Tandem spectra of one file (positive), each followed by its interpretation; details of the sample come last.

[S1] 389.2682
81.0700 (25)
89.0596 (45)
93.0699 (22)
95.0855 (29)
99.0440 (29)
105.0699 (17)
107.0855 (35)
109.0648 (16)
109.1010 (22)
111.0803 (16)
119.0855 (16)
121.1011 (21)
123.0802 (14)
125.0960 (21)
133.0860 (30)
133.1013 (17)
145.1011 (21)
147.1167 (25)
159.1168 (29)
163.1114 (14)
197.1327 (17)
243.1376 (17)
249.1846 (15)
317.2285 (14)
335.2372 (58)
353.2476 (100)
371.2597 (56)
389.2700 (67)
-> Assigned ions: 371.2597 C24H35O3+, 353.2476 C24H33O2+, 335.2372 C24H31O+, 107.0855 C8H11+. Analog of Alfaxalone (CC(=O)C1CCC2C3CCC4CC(O)CCC4(C)C3C(=O)CC12C); mass difference +56.0262, +C3H4O. So [M+H]+ of C24H36O4. Treat the relationship as a lead only. tR 3.0 min.

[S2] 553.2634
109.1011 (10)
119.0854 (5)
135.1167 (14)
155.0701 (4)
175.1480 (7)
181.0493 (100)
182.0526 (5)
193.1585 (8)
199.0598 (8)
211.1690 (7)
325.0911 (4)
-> Fragment formulas: 193.1585 C13H21O+, 181.0493 C9H9O4+, 135.1167 C10H15+, 109.1011 C8H13+. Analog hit: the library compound | CC1=C(CCC(C)OC2OC(COC(=O)c3cc(O)c(O)c(O)c3)C(O)C(O)C2O)C(C)(C)CC(=O)C1 | [M+H]+ | delta +28.0313 | +C2H4. Ion C28H41O11+, neutral C28H40O11. tR 2.7 min.

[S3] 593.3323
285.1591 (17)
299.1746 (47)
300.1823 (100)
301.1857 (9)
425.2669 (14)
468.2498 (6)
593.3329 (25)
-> Peaks explained: 299.1746 C18H23N2O2+, 285.1591 C17H21N2O2+. Likely formula C33H44N4O6 ([M+H]+, ion C33H45N4O6+). (p = 0.93). tR 2.8 min.
Ranked candidates for C33H44N4O6 [M+H]+: Urobilinogen, CCC1=C(C)C(Cc2[nH]c(Cc3[nH]c(CC4NC(=O)C(C)=C4CC)c(C)c3CCC(=O)O)c(CCC(=O)O)c2C)NC1=O (49%) | CCC=C(C)C(Cc1[nH]c(C=C2N=C(CC3NC(=O)C(C)=C3CC)C(C)=C2CCC(=O)O)c(CCC(=O)O)c1C)NC=O (4%) | other (47%)

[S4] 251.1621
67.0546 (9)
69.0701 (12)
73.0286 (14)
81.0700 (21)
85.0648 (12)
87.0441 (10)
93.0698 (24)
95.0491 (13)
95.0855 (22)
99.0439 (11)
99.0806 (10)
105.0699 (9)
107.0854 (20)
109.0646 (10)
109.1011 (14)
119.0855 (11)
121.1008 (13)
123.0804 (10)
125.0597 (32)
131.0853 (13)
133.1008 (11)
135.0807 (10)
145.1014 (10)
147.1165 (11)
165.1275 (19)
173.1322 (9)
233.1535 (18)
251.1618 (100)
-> Assigned ions: 107.0854 C8H11+, 95.0855 C7H11+, 93.0698 C7H9+, 81.0700 C6H9+. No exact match. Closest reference: FA 18:3;O2 ([M+H-H2O]+ 293.2111), shifted by -42.0470 (-C3H6). That gives C15H23O3+. The link is tentative. tR 3.0 min.

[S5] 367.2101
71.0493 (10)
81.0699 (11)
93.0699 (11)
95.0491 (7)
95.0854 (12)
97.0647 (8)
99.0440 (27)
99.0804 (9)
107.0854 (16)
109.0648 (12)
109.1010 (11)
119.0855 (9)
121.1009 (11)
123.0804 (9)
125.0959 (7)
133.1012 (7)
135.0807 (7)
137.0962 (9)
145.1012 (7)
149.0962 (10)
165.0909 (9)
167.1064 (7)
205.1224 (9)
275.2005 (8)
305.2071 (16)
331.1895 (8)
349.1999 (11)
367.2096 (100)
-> Ion formula C18H32NaO6+; adduct and structure open. This ion alone may not settle the call. (p = 0.94). tR 3.2 min.

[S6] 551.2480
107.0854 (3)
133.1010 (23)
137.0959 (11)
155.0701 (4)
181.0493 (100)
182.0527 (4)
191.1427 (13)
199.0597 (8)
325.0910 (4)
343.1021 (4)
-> Main product ions: 325.0910 C15H17O8+, 199.0597 C9H11O5+, 191.1427 C13H19O+, 181.0493 C9H9O4+, 137.0959 C9H13O+, 133.1010 C10H13+. Likely formula C28H38O11 ([M+H]+, ion C28H39O11+). (p = 0.97). tR 2.7 min.
Ranked candidates for C28H38O11 [M+H]+: COc1cc(C(=O)OCC2OC(OC(C)C=CC3C(C)=CC(=O)CC3(C)C)C(O)C(O)C2O)cc(OC)c1O (in silico) (22%) | other (78%)

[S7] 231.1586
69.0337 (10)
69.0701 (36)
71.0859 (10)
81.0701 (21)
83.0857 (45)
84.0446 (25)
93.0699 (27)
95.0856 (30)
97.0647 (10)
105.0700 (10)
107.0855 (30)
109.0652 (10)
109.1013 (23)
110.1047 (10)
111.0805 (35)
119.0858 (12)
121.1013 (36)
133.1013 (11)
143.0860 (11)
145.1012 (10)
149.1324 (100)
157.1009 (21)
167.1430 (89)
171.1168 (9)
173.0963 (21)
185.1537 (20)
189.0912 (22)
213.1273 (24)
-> Peaks explained: 167.1430 C11H19O+, 149.1324 C11H17+, 83.0857 C6H11+. Likely formula C12H22O4 ([M+H]+, ion C12H23O4+). (p = 0.94). tR 3.1 min.
Ranked candidates for C12H22O4 [M+H]+: Dodecanedioic acid, O=C(O)CCCCCCCCCCC(=O)O (38%) | other (62%)

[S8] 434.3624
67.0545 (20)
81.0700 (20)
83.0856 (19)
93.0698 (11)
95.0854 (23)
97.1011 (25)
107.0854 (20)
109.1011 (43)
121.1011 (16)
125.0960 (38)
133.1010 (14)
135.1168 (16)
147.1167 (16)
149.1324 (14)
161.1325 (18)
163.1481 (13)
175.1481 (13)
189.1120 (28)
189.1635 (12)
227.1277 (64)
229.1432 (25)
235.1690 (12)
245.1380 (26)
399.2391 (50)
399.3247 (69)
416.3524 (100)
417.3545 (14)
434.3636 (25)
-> Fragment formulas: 416.3524 C27H46NO2+, 399.3247 C27H43O2+, 125.0960 C8H13O+, 109.1011 C8H13+. Ion formula C27H48NO3+; adduct and structure open. (p = 0.99). tR 3.4 min.

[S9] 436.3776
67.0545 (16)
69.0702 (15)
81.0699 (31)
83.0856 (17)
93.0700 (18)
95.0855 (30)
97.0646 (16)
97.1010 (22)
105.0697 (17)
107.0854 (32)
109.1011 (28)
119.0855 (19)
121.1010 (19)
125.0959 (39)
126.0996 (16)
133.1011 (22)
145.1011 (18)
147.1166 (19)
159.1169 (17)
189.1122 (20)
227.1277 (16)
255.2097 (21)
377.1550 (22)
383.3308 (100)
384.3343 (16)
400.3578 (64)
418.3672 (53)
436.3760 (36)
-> Assigned ions: 418.3672 C27H48NO2+, 400.3578 C27H46NO+, 383.3308 C27H43O+, 125.0959 C8H13O+, 107.0854 C8H11+, 81.0699 C6H9+. Ion formula C27H50NO3+; adduct and structure open. (p = 1.00). tR 3.2 min.

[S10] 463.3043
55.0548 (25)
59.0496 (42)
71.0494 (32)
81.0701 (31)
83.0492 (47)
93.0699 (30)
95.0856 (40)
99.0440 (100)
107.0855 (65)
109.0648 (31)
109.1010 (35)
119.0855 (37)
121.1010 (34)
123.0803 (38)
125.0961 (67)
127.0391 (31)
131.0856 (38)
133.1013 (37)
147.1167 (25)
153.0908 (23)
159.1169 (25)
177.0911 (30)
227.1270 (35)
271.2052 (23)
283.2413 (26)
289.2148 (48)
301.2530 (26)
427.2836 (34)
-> Assigned ions: 289.2148 C19H29O2+, 125.0961 C8H13O+, 107.0855 C8H11+, 99.0440 C5H7O2+. Ion formula C27H43O6+; adduct and structure open. (p = 0.97). tR 3.2 min.

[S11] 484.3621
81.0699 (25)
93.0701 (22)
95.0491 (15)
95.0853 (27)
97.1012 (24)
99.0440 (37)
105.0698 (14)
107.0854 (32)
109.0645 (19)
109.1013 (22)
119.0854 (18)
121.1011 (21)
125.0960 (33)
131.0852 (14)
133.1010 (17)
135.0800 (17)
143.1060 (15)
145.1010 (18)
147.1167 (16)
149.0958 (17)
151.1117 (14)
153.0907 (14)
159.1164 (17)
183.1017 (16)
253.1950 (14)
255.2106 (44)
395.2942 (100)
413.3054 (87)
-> Fragment formulas: 413.3054 C27H41O3+, 395.2942 C27H39O2+, 255.2106 C19H27+, 99.0440 C5H7O2+. Likely formula C27H46O6 ([M+NH4]+, ion C27H50NO6+). (p = 0.98). tR 3.5 min.
Ranked candidates for C27H46O6 [M+NH4]+: CC(CCC(O)C(C)C1C(O)CC2C3C(O)CC4CC(O)CCC4(C)C3CCC21C)C(=O)O (8%) | CC(CCC(O)C(C)C(=O)O)C1CCC2C3C(O)CC4CC(O)CCC4(C)C3CC(O)C12C (5%) | CC(CCC(O)C(C)C(=O)O)C1C(O)CC2C3C(O)CC4CC(O)CCC4(C)C3CCC21C (4%) | CC(CCCC(C)C1C(O)CC2C3C(O)CC4CC(O)CCC4(C)C3CC(O)C21C)C(=O)O (4%) | CC(CCCC(C)C1CCC2C3C(O)CC4CC(O)C(O)CC4(C)C3CC(O)C12C)C(=O)O (3%) | other (76%)

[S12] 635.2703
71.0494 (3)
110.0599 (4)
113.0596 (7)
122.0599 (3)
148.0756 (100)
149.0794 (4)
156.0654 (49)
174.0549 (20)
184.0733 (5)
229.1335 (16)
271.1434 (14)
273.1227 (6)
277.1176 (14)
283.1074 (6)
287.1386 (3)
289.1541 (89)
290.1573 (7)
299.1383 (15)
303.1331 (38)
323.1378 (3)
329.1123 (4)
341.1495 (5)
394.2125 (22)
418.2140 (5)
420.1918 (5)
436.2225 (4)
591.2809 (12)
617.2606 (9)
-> Assigned ions: 289.1541 C16H21N2O3+, 156.0654 C7H10NO3+, 148.0756 C9H10NO+. Likely formula C33H38N4O9 ([M+H]+, ion C33H39N4O9+). Likely class: Tetrapyrroles and derivatives. (p = 0.98). tR 2.9 min.

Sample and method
Source given for the study: environmental samples
Acquired on: Q Exactive
Preparation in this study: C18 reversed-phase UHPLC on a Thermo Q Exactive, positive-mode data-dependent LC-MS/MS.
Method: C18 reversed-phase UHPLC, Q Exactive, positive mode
Dataset: EMP 500 Metabolomics
Tags: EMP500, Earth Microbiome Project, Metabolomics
